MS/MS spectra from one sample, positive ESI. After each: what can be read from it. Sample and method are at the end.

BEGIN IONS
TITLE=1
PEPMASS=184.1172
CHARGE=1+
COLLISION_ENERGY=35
75.045 100 C3H7O2+
167.091 48 C6H15O5+
119.070 32 C5H11O3+
93.055 29 C3H9O3+
57.034 23 C3H5O+
131.070 22 C6H11O3+
149.080 21 C6H13O4+
87.044 11 C4H7O2+
101.060 10 C5H9O2+
123.066 3
66.970 3
END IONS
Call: C6H18NO5+; most likely C6H14O5 as [M+NH4]+. No structure assigned. Class: Glycerolipids. Retention 247 s.
Chance of each structure for C6H14O5 [M+NH4]+: Diglycerol, OCC(O)COCC(O)CO 48%; not listed 52%

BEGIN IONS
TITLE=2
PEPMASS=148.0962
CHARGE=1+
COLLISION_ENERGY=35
74.024 100 C2H4NO2+
130.086 13 C6H12NO2+
148.096 11 C6H14NO3+ (precursor)
84.081 5 C5H10N+
102.091 3 C5H12NO+
END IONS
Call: Hydroxyisoleucine, C6H13NO3, [M+H]+, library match (level 2). SMILES CC(O)C(C)C(N)C(=O)O No standard was run, so an isomer is possible. (Organic acids and derivatives > Carboxylic acids and derivatives). Retention 335 s.

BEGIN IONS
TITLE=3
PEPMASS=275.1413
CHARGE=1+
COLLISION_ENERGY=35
212.110 100 C11H18NOS+
154.122 72 C9H16NO+
132.011 71 C4H6NO2S+
275.141 47 C12H23N2O3S+ (precursor)
258.115 44 C12H20NO3S+
230.120 43 C11H20NO2S+
135.080 37 C9H11O+
169.068 34 C9H13OS+
195.083 31 C11H15OS+
104.071 29 C4H10NO2+
151.057 29 C9H11S+
229.136 27 C11H21N2OS+
97.011 25 C5H5S+
86.006 18 C3H4NS+
93.070 13 C7H9+
186.094 12 C9H16NOS+
177.073 12 C11H13S+
109.101 10 C8H13+
137.096 9 C9H13O+
152.106 8 C9H14NO+
171.149 8 C9H19N2O+
97.065 7 C6H9O+
173.117 6 C9H17O3+
107.086 6 C8H11+
76.022 6 C2H6NS+
141.073 5 C8H13S+
116.070 4
240.105 4
125.042 4
91.054 3
69.070 3
86.990 3
67.055 3
119.086 3
172.133 3
184.115 3
END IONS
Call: C12H23N2O3S+; most likely C12H22N2O3S as [M+H]+. No structure assigned. Class: Carboxylic acids and derivatives. Retention 146 s.
Chance of each structure for C12H22N2O3S [M+H]+: NC(=O)CCCCCCCC1NC(C(=O)O)CS1 (in silico) 13%; not listed 87%

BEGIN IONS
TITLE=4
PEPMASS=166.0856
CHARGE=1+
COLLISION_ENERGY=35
166.086 100 C9H12NO2+ (precursor)
120.081 15 C8H10N+
74.060 15 C3H8NO+
73.065 11 C4H9O+
148.096 7
121.089 6 C8H11N+•
124.087 4
62.061 2 C2H8NO+
118.086 2
100.076 2 C5H10NO+
59.050 1 C3H7O+
108.935 1
112.924 1
END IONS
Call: Ion formula C9H12NO2+; adduct and structure open. Retention 329 s.
Chance of each structure for C9H11NO2 [M+H]+: 2-(4-aminophenyl)propanoic acid, CC(C(=O)O)c1ccc(N)cc1 9%; Phenylalanine, NC(Cc1ccccc1)C(=O)O 5%; not listed 86%

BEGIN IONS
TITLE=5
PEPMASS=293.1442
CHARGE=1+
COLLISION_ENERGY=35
130.050 100 C5H8NO3+
147.076 65 C5H11N2O3+
84.045 17 C4H6NO+
101.071 5 C4H9N2O+
END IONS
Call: Ion formula C10H21N4O6+; adduct and structure open. Retention 448 s.

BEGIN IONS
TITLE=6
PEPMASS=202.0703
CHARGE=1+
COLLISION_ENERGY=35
138.055 100 C7H8NO2+
156.065 56 C7H10NO3+
202.070 36 C8H12NO5+ (precursor)
102.091 22 C5H12NO+
166.049 21 C8H8NO3+
184.060 19 C8H10NO4+
140.070 18 C7H10NO2+
101.023 10 C4H5O3+
110.060 7 C6H8NO+
102.055 5 C4H8NO2+
100.039 5 C4H6NO2+
62.061 4 C2H8NO+
154.049 3
96.044 3
112.076 3
128.070 3
56.050 2
END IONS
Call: Ion formula C8H12NO5+; adduct and structure open. Class: Carboxylic acids and derivatives. Retention 382 s.

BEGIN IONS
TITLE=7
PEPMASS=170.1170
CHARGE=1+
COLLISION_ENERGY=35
125.096 100 C8H13O+
97.101 97 C7H13+
107.086 84 C8H11+
83.086 67 C6H11+
170.117 48 C9H16NO2+ (precursor)
124.112 46 C8H14N+
135.080 40 C9H11O+
142.122 32 C8H16NO+
79.055 31 C6H7+
93.070 21 C7H9+
153.091 20 C9H13O2+
67.055 18 C5H7+
152.107 15 C9H14NO+
109.101 11 C8H13+
86.060 11 C4H8NO+
100.112 10 C6H14N+
81.070 9 C6H9+
100.076 8 C5H10NO+
69.034 8 C4H5O+
111.081 6 C7H11O+
110.072 6
117.070 5 C9H9+
57.071 5 C4H9+
83.050 4
124.076 3
69.070 3
82.066 3
55.055 2
58.066 2
72.045 2
110.098 2
END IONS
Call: Ion formula C9H16NO2+; adduct and structure open. Retention 165 s.

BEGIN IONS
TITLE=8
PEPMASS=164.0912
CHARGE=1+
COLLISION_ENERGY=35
73.065 100 C4H9O+
124.086 35
59.050 18 C3H7O+
108.044 12
118.086 10 C5H12NO2+
131.106 7
149.023 7
124.078 6
END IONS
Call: Ion formula C6H14NO4+; adduct and structure open. Retention 186 s.

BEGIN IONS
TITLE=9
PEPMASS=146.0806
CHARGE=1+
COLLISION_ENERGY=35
100.076 100 C5H10NO+
146.081 87 C6H12NO3+ (precursor)
87.044 48 C4H7O2+
60.081 20 C3H10N+
128.070 7 C6H10NO2+
82.065 2
END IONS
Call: C6H12NO3+; most likely C6H11NO3 as [M+H]+. No structure assigned. Class: Carboxylic acids and derivatives. Retention 366 s.
Chance of each structure for C6H11NO3 [M+H]+: CN1CC(O)CC1C(=O)O 11%; O=C(O)C1CCC(O)CN1 3%; not listed 86%

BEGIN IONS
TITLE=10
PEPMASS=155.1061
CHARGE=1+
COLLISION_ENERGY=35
67.055 100 C5H7+
109.101 52 C8H13+
81.070 17 C6H9+
83.086 10 C6H11+
128.071 8
109.076 7
91.055 5 C7H7+
95.086 5 C7H11+
59.050 5 C3H7O+
93.070 3
111.081 3
107.086 3
85.065 3
71.050 2
69.070 2
57.034 2
END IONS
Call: C9H15O2+; most likely C9H14O2 as [M+H]+. No structure assigned. Retention 146 s.

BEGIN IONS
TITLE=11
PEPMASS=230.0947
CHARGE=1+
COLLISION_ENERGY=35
127.032 100 C5H7N2S+
186.106 35 C8H16N3S+
60.081 14 C3H10N+ protonated trimethylamine
230.096 4 C9H16N3O2S+ (precursor)
184.012 3
100.022 3 C4H6NS+
142.086 2
END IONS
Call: Putatively Ergothioneine (C9H15N3O2S, [M+H]+): C[N+](C)(C)C(Cc1c[nH]c(=S)[nH]1)C(=O)[O-]. Retention 445 s.

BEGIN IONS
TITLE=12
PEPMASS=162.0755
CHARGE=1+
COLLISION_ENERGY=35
120.065 100 C4H10NO3+
102.055 55 C4H8NO2+
74.060 50 C3H8NO+
144.065 25 C6H10NO3+
84.045 20 C4H6NO+
116.071 9 C5H10NO2+
56.050 7 C3H6N+
162.076 6 C6H12NO4+ (precursor)
98.060 5 C5H8NO+
126.055 3
139.032 2
120.029 2
85.080 2
END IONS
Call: C6H12NO4+; most likely C6H11NO4 as [M+H]+. No structure assigned. Class: Carboxylic acids and derivatives. Retention 241 s.
Chance of each structure for C6H11NO4 [M+H]+: N-acetyl-threonine, CC(=O)NC(C(=O)O)C(C)O 35%; not listed 65%

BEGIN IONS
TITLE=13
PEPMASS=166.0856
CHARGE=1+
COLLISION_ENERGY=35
166.086 100 C9H12NO2+ (precursor)
120.081 14 C8H10N+
121.088 6 C8H11N+•
73.065 6 C4H9O+
124.087 2
118.086 1
74.024 1 C2H4NO2+
151.062 1
59.050 1
END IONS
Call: C9H12NO2+; most likely C9H11NO2 as [M+H]+. No structure assigned. Retention 307 s.
Chance of each structure for C9H11NO2 [M+H]+: 2-(4-aminophenyl)propanoic acid, CC(C(=O)O)c1ccc(N)cc1 15%; Phenylalanine, NC(Cc1ccccc1)C(=O)O 5%; 2-methyl-2-pyridin-3-ylpropanoic acid, CC(C)(C(=O)O)c1cccnc1 4%; not listed 76%

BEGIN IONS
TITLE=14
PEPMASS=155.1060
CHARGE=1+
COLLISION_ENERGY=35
67.055 100 C5H7+
109.101 55 C8H13+
81.070 17 C6H9+
83.086 10 C6H11+
111.080 6 C7H11O+
95.086 5 C7H11+
91.054 5 C7H7+
107.086 4
59.050 4
71.050 3
93.070 3
85.065 3
119.086 3
END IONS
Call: C9H15O2+; most likely C9H14O2 as [M+H]+. No structure assigned. Retention 122 s.

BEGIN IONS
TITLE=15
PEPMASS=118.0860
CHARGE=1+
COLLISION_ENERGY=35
72.081 100 C4H10N+
74.060 49 C3H8NO+
73.076 44
74.088 19
73.085 15
102.055 12 C4H8NO2+
56.050 5 C3H6N+
77.104 3
END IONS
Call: Ion formula C5H12NO2+; adduct and structure open. Class: Carboxylic acids and derivatives. Retention 341 s.

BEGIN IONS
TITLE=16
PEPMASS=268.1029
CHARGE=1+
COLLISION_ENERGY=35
136.061 100 C5H6N5+ protonated adenine
268.103 3 C10H14N5O4+ (precursor)
END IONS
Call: Best structure, with high confidence: Adenosine, Nc1ncnc2c1ncn2C1OC(CO)C(O)C1O (C10H13N5O4, [M+H]+). Class: Purine nucleosides. Retention 231 s.
Chance of each structure for C10H13N5O4 [M+H]+: Adenosine, Nc1ncnc2c1ncn2C1OC(CO)C(O)C1O 90%; not listed 10%

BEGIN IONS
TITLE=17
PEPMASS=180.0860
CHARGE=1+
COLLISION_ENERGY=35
88.040 100 C3H6NO2+
180.086 35 C6H14NO5+ (precursor)
76.040 31 C2H6NO2+
134.081 26 C5H12NO3+
114.055 26 C5H8NO2+
85.029 11 C4H5O2+
127.039 10 C6H7O3+
60.045 9 C2H6NO+
162.076 9 C6H12NO4+
57.034 8 C3H5O+
145.049 6 C6H9O4+
97.029 5 C5H5O2+
116.071 3
144.066 3
98.060 3
69.034 2
END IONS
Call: C6H14NO5+; most likely C6H13NO5 as [M+H]+. No structure assigned. Retention 395 s.
Chance of each structure for C6H13NO5 [M+H]+: 2-(2,3,4-trihydroxybutylamino)acetic acid, O=C(O)CNCC(O)C(O)CO 42%; Tricine, O=C(O)CNC(CO)(CO)CO 22%; 2-amino-3-(2,3-dihydroxypropoxy)propanoic acid, NC(COCC(O)CO)C(=O)O 5%; not listed 31%

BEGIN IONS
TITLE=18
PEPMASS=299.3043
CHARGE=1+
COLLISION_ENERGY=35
97.101 100 C7H13+
83.086 76 C6H11+
69.070 64 C5H9+
136.061 56
135.116 54 C10H15+
95.086 53 C7H11+
111.117 48 C8H15+
247.242 42
109.101 41 C8H13+
121.101 41 C9H13+
81.070 40 C6H9+
100.076 38 C5H10NO+
114.091 37 C6H12NO+
137.066 35
282.278 35 C18H36NO+
149.132 32 C11H17+
71.086 29 C5H11+
265.251 28
125.096 28 C8H13O+
111.080 27 C7H11O+
107.086 27 C8H11+
128.107 25 C7H14NO+
268.261 25
85.101 25 C6H13+
97.065 25 C6H9O+
57.071 23 C4H9+
123.117 18 C9H15+
67.055 17 C5H7+
86.061 16 C4H8NO+
191.179 16
163.148 16 C12H19+
139.112 16 C9H15O+
93.070 14 C7H9+
177.163 14
125.133 14 C9H17+
153.127 13 C10H17O+
END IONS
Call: Best ion formula, uncertain: C18H39N2O+. Retention 183 s.
Chance of each structure for C18H38N2O [M+H]+: 12-aminooctadecanamide, CCCCCCC(N)CCCCCCCCCCC(N)=O 15%; not listed 85%

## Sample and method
Organism or sample type: Mus musculus
Instrument: Thermo Q Exactive Orbitrap
Preparation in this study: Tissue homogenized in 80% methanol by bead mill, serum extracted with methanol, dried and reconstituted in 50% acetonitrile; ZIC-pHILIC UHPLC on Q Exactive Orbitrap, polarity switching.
Sample: genotype: wild type dam; material: fetal brain; treatment: 13C-glucose infusion of dam for 3 hours; time: embryonic day 12; health: normal pregnancy (euglycemic)
Dataset: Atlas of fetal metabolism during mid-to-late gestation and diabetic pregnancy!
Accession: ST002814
